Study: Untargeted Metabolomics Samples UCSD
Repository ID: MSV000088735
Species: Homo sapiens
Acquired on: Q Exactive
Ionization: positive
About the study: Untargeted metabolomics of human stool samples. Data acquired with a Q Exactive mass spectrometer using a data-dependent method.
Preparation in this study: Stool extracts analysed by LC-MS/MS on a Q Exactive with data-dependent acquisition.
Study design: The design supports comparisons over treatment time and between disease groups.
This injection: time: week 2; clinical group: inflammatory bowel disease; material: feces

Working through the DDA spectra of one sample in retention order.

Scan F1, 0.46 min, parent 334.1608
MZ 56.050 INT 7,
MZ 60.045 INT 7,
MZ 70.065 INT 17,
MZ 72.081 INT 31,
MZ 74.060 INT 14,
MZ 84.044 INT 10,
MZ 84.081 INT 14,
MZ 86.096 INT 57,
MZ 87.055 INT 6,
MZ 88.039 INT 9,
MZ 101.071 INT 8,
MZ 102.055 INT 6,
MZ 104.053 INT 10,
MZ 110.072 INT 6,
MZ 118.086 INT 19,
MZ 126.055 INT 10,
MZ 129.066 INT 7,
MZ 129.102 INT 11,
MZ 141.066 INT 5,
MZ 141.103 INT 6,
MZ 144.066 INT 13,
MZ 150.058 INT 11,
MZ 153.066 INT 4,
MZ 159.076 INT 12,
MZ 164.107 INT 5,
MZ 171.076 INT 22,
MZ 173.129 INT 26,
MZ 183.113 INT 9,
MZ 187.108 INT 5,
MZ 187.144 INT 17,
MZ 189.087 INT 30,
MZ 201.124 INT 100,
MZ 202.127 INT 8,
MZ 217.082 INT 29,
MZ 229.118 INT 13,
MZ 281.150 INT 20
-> Ion C13H24N3O7+, likely [M+H]+ of C13H23N3O7; structure open. Estimated probability 0.97.
Fragment ions: 56.050 = C3H6N+; 60.045 = C2H6NO+; 70.065 = C4H8N+; 72.081 = C4H10N+; 74.060 = C3H8NO+; 84.044 = C4H6NO+; 84.081 = C5H10N+; 86.096 = C5H12N+; 87.055 = C3H7N2O+; 88.039 = C3H6NO2+; 101.071 = C4H9N2O+; 102.055 = C4H8NO2+; 110.072 = C5H8N3+; 118.086 = C5H12NO2+; 126.055 = C6H8NO2+; 129.066 = C5H9N2O2+; 129.102 = C6H13N2O+; 141.066 = C6H9N2O2+; 141.103 = C7H13N2O+; 144.066 = C6H10NO3+; 153.066 = C7H9N2O2+; 159.076 = C6H11N2O3+; 164.107 = C10H14NO+; 171.076 = C7H11N2O3+; 173.129 = C8H17N2O2+; 183.113 = C9H15N2O2+; 187.108 = C8H15N2O3+; 187.144 = C9H19N2O2+; 189.087 = C7H13N2O4+; 201.124 = C9H17N2O3+; 217.082 = C8H13N2O5+; 229.118 = C10H17N2O4+

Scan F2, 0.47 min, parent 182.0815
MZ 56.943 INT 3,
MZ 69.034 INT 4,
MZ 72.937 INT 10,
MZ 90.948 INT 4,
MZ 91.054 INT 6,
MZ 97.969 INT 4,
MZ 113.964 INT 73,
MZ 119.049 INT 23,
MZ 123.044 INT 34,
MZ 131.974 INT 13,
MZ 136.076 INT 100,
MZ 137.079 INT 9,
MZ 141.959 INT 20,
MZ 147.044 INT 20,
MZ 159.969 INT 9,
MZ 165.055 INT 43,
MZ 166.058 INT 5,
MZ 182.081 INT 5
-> Ion formula C9H12NO3+; adduct and structure open. Class: Carboxylic acids and derivatives. May be an in-source fragment. Estimated probability 1.00.
Fragment ions: 69.034 = C4H5O+; 91.054 = C7H7+ (loss of C2H5NO3); 119.049 = C8H7O+ (loss of CH5NO2); 123.044 = C7H7O2+ (loss of C2H5NO); 136.076 = C8H10NO+ (loss of CH2O2); 147.044 = C9H7O2+ (loss of H2O + NH3); 165.055 = C9H9O3+ (loss of NH3); 182.081 = C9H12NO3+ precursor

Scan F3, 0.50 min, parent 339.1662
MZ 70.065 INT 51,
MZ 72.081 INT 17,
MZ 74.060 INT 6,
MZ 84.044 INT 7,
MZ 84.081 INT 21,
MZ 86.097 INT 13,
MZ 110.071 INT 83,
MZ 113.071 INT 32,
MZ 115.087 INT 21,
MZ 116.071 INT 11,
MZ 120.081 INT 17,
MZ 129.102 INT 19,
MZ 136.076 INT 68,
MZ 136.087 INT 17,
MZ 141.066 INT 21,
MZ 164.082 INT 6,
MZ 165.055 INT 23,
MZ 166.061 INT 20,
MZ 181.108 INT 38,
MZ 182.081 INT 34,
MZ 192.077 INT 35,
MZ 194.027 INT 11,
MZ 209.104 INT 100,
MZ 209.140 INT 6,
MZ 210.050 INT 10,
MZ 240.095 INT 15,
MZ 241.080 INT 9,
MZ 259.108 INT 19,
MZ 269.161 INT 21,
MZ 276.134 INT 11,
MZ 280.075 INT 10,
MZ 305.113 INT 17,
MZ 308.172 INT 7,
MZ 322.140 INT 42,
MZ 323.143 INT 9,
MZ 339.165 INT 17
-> Ion C15H23N4O5+, likely [M+H]+ of C15H22N4O5; structure open. Estimated probability 0.85.
Fragment ions: 70.065 = C4H8N+; 72.081 = C4H10N+; 74.060 = C3H8NO+; 84.044 = C4H6NO+; 84.081 = C5H10N+; 86.097 = C5H12N+; 110.071 = C5H8N3+; 113.071 = C5H9N2O+; 115.087 = C5H11N2O+; 116.071 = C5H10NO2+; 120.081 = C8H10N+; 129.102 = C6H13N2O+; 136.076 = C8H10NO+; 136.087 = C7H10N3+; 141.066 = C6H9N2O2+; 164.082 = C8H10N3O+; 165.055 = C9H9O3+; 166.061 = C7H8N3O2+; 181.108 = C8H13N4O+; 182.081 = C9H12NO3+; 192.077 = C9H10N3O2+; 209.104 = C9H13N4O2+; 209.140 = C10H17N4O+; 210.050 = C8H8N3O4+; 259.108 = C14H15N2O3+ (loss of CH8N2O2); 269.161 = C12H21N4O3+ (loss of C3H2O2); 276.134 = C14H18N3O3+ (loss of CH5NO2); 322.140 = C15H20N3O5+ (loss of NH3); 339.165 = C15H23N4O5+ precursor
Possible structures for C15H22N4O5 [M+H]+ (probability): NC(=O)NCCCC(N)C(=O)NC(Cc1ccc(O)cc1)C(=O)O (in silico) (16%); none of these (84%)
